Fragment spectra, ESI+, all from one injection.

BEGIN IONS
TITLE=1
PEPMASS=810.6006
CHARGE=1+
184.073 100 C5H15NO4P+
810.600 80 C46H85NO8P+ precursor
END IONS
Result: Likely formula C46H84NO8P ([M+H]+, ion C46H85NO8P+). Class: Glycerophospholipids. Confidence 0.95. It comes off at 455 s. Energy setting: 21.

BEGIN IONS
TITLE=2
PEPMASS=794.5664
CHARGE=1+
184.073 100 C5H15NO4P+
653.548 43
654.555 2
END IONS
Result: Composition C45H81NO8P+; not identified further. Class: Glycerophospholipids. Confidence 0.99. It comes off at 455 s. Energy setting: 21.

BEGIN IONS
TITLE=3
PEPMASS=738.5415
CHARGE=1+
79.054 3 C6H7+
81.070 4 C6H9+
91.054 2 C7H7+
93.070 3 C7H9+
95.085 4 C7H11+
105.070 2 C8H9+
109.101 2 C8H13+
119.085 4 C9H11+
121.101 3 C9H13+
159.117 2 C12H15+
184.074 4 C5H15NO4P+
203.083 5 C9H16O3P+
203.179 4 C15H23+
269.226 3 C20H29+
349.274 11 C22H37O3+
361.274 47 C23H37O3+
375.289 3 C24H39O3+
378.277 21 C19H41NO4P+
389.305 2 C25H41O3+
390.277 6 C20H41NO4P+
597.525 6 C40H69O3+
738.542 100 C42H77NO7P+ precursor
END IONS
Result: Composition C42H77NO7P+; not identified further. Class: Glycerophospholipids. Confidence 1.00. It comes off at 457 s. Energy setting: 21.

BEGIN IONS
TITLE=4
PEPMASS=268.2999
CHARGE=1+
69.070 1 C5H9+
83.085 1 C6H11+
97.101 1 C7H13+
268.300 100 C18H38N+ precursor
END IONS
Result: Composition C18H38N+; not identified further. Confidence 1.00. It comes off at 459 s. Energy setting: 21.

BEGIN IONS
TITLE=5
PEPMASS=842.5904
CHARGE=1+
184.074 2
341.305 2
657.581 100 C43H77O4+
658.584 5
842.590 44 C46H85NO10P+ precursor
END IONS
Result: Level 3: PS 40:3 | C46H84NO10P | [M+H]+. It comes off at 459 s. Energy setting: 21.

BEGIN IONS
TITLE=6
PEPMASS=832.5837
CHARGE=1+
102.128 1
146.982 10 C2H5NaO4P+
184.073 9
221.085 1
299.062 2
341.306 1
355.070 4
627.534 4 C41H71O4+
647.589 1
649.516 40
650.519 3
773.508 24 C43H75NaO8P+ (C3H9N lost)
774.513 1
832.583 100 C46H84NNaO8P+ precursor
END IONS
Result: Likely formula C46H84NO8P ([M+Na]+, ion C46H84NNaO8P+). Class: Glycerophospholipids. Confidence 0.94. It comes off at 463 s. Energy setting: 21.

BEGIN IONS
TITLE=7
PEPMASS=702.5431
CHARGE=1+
81.070 7 C6H9+
83.085 9 C6H11+
85.101 4 C6H13+
95.085 7 C7H11+
97.101 10 C7H13+
109.101 5 C8H13+
111.117 4 C8H15+
184.073 100 C5H15NO4P+
185.077 6
313.274 12 C19H37O3+
314.277 22
315.280 11
339.289 51 C21H39O3+
340.293 88
341.296 60
364.261 18 C18H39NO4P+
365.265 21
366.267 11
390.277 4
391.280 7
563.538 96 C37H71O3+
686.540 5
END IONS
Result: Composition C39H77NO7P+; not identified further. Class: Glycerophospholipids. Confidence 0.94. It comes off at 464 s. Energy setting: 21.

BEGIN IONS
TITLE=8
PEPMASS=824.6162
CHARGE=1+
162.956 9
184.073 100 C5H15NO4P+
765.483 20
824.618 55 C47H87NO8P+ precursor
END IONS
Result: Composition C47H87NO8P+; not identified further. Class: Glycerophospholipids. Confidence 0.99. It comes off at 466 s. Energy setting: 21.

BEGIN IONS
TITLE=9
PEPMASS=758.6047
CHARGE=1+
184.073 100 C5H15NO4P+
617.550 19 C40H73O4+
END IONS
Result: Likely formula C43H84NO7P ([M+H]+, ion C43H85NO7P+). Class: Glycerophospholipids. Confidence 0.92. It comes off at 470 s. Energy setting: 21.

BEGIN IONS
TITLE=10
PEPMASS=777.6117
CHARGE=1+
93.070 6 C7H9+
95.085 9 C7H11+
105.070 4
107.085 8 C8H11+
119.085 4
121.101 6 C9H13+
133.101 4
184.073 100 C5H15NO4P+
185.077 24
186.078 14
385.274 69 C25H37O3+
386.277 79
387.287 5
389.305 27 C25H41O3+
390.278 9 C27H36NO+
392.293 26 C20H43NO4P+
393.295 20
522.356 11 C26H53NO7P+
523.359 13
636.541 12
734.512 4
745.595 8
END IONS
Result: Composition C42H86N2O8P+; not identified further. Another ion of the same compound would help confirm this. Confidence 0.95. It comes off at 471 s. Energy setting: 21.

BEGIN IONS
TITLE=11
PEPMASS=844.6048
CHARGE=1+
95.086 2
184.073 8
659.596 100 C43H79O4+
660.600 6
661.575 3
844.606 46 C46H87NO10P+ precursor
END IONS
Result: Fragments are those of a phosphatidylserine. Mass fits PS 40:2, C46H86NO10P, as [M+H]+. It comes off at 474 s. Energy setting: 21.

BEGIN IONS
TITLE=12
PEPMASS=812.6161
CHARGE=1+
184.073 100 C5H15NO4P+
812.615 87 C46H87NO8P+ precursor
END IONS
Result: Likely formula C46H86NO8P ([M+H]+, ion C46H87NO8P+). Class: Glycerophospholipids. Confidence 1.00. It comes off at 474 s. Energy setting: 21.

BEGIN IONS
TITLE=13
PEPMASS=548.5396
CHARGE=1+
252.269 9 C17H34N+
264.269 100 C18H34N+
265.272 2
282.279 15 C18H36NO+
518.529 3
530.529 6 C36H68NO+ (H2O lost)
548.540 100 C36H70NO2+ precursor
END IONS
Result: Composition C36H70NO2+; not identified further. Class: Sphingolipids. Confidence 1.00. It comes off at 475 s. Energy setting: 21.

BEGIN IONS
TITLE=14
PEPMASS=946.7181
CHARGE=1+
236.237 5 C16H30N+
252.269 7 C17H34N+
264.269 100 C18H34N+
265.271 3
282.278 11 C18H36NO+
340.357 4 C22H46NO+
574.590 5 C39H76NO+
586.592 19 C40H76NO+
588.607 4
604.602 85 C40H78NO2+
605.605 8
622.612 18 C40H80NO3+
627.527 3
766.654 6 C46H88NO7+
810.591 5
928.708 65 C52H98NO12+ (H2O lost)
929.709 6
946.717 51 C52H100NO13+ precursor
END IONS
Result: Likely formula C52H99NO13 ([M+H]+, ion C52H100NO13+). Class: Sphingolipids. Confidence 0.97. It comes off at 476 s. Energy setting: 21.

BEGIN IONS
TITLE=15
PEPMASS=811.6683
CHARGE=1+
184.073 100 C5H15NO4P+
811.668 28 C47H92N2O6P+ precursor
END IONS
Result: Lipid SM 42:3;O2 (C47H91N2O6P, [M+H]+); chains and positions are not fixed. Confidence 0.94. It comes off at 476 s. Energy setting: 21.

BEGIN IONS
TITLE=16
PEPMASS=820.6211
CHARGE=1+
86.096 2
184.073 100 C5H15NO4P+
679.563 5 C38H80O7P+
820.624 76 C48H87NO7P+ precursor
END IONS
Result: [M+H]+ of PC O-40:6, C48H86NO7P (rule-based lipid annotation). It comes off at 476 s. Energy setting: 21.

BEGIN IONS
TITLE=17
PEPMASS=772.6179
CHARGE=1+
184.073 100 C5H15NO4P+
185.077 3
631.565 69 C41H75O4+
632.569 5
772.623 75 C44H87NO7P+ precursor
END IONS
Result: Lipid PC O-36:2 (C44H86NO7P, [M+H]+); chains and positions are not fixed. Confidence 0.97. It comes off at 477 s. Energy setting: 21.

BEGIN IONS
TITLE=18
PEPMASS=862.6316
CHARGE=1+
184.073 100 C5H15NO4P+
775.523 2
862.633 84 C50H89NO8P+ precursor
END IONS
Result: PC 42:6, C50H88NO8P, [M+H]+; phosphatidylcholine by its class-specific fragments. It comes off at 479 s. Energy setting: 21.

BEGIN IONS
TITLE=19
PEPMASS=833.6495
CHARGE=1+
146.982 6 C2H5NaO4P+
184.074 4
203.085 1
355.070 1
605.551 2
610.593 1
650.584 52
651.531 5
651.589 2
774.577 46 C44H82NNaO6P+ (C3H9N lost)
775.521 3
775.585 2
833.652 100 C47H91N2NaO6P+ precursor
END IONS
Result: Lipid SM 42:3;O2 (C47H91N2O6P, [M+Na]+); chains and positions are not fixed. Confidence 0.94. It comes off at 480 s. Energy setting: 21.

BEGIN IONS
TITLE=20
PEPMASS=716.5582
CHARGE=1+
81.070 3 C6H9+
83.086 3 C6H11+
85.101 1
95.086 2
97.101 2
121.101 3 C9H13+
135.117 2
184.073 29 C5H15NO4P+
237.080 2
280.300 2
313.275 3
325.274 10 C20H37O3+
339.289 60 C21H39O3+
340.293 2
353.305 17 C22H41O3+
364.261 4 C18H39NO4P+
367.322 3
378.276 16 C19H41NO4P+
392.294 4 C27H38NO+
518.234 1
575.541 6 C38H71O3+
716.559 100 C40H79NO7P+ precursor
END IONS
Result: Composition C40H79NO7P+; not identified further. Class: Glycerophospholipids. Confidence 1.00. It comes off at 480 s. Energy setting: 21.

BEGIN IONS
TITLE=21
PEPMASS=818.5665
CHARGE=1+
86.096 9 C5H12N+
95.086 3
97.101 4
109.101 2
120.966 9
121.101 2
123.117 3
146.982 12 C2H5NaO4P+
156.174 2
164.008 35 C2H8NNaO4P+
184.073 100
491.251 3
613.554 7
632.565 3
633.580 95
634.581 4
635.535 20
655.566 19 C43H75O4+
677.547 71 C43H74NaO4+
695.560 2
759.529 59 C43H77NaO7P+ (C2H5NO lost)
775.524 30 C43H77NaO8P+ (C2H5N lost)
END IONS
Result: Composition C45H82NNaO8P+; not identified further. Class: Glycerophospholipids. Another ion of the same compound would help confirm this. Confidence 0.98. It comes off at 480 s. Energy setting: 21.

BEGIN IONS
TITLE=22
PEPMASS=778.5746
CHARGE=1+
93.070 3 C7H9+
95.086 4 C7H11+
107.086 3 C8H11+
116.107 3 C6H14NO+
116.143 3 C7H18N+
121.101 3 C9H13+
133.101 3 C10H13+
184.073 4 C5H15NO4P+
250.253 3 C17H32N+
264.268 10 C18H34N+
294.316 2
307.299 3 C21H39O+
361.273 6 C23H37O3+
364.260 3 C18H39NO4P+
387.289 58 C25H39O3+
389.305 8 C25H41O3+
390.276 2 C20H41NO4P+
392.292 15 C20H43NO4P+
415.320 9 C27H43O3+
418.308 3 C22H45NO4P+
637.554 9
778.573 100 C45H81NO7P+ precursor
END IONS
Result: Composition C45H81NO7P+; not identified further. Class: Glycerophospholipids. Confidence 1.00. It comes off at 481 s. Energy setting: 21.

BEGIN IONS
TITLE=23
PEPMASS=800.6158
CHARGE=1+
184.073 100 C5H15NO4P+
800.617 71 C45H87NO8P+ precursor
END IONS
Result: Likely formula C45H86NO8P ([M+H]+, ion C45H87NO8P+). Class: Glycerophospholipids. Confidence 0.97. It comes off at 482 s. Energy setting: 21.

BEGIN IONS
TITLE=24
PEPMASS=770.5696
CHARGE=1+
184.073 100 C5H15NO4P+
629.549 10 C41H73O4+
END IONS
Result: Composition C43H81NO8P+; not identified further. Class: Glycerophospholipids. Confidence 1.00. It comes off at 483 s. Energy setting: 21.

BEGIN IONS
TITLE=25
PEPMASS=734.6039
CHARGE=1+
184.073 100 C5H15NO4P+
185.077 4
734.597 28
END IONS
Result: Likely formula C41H84NO7P ([M+H]+, ion C41H85NO7P+). Class: Glycerophospholipids. Confidence 0.98. It comes off at 483 s. Energy setting: 21.

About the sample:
Species: Homo sapiens; human cytomegalovirus
MS platform: Thermo Orbitrap Exploris 240
Sample: material: cultured primary fibroblast cells; method: positive mode, reversed phase C18; treatment: HCMV infection with phosphonoacetic acid; time: 72 hours post infection; strain: primary human foreskin fibroblasts (HFF); dose: 100 ug/mL
Data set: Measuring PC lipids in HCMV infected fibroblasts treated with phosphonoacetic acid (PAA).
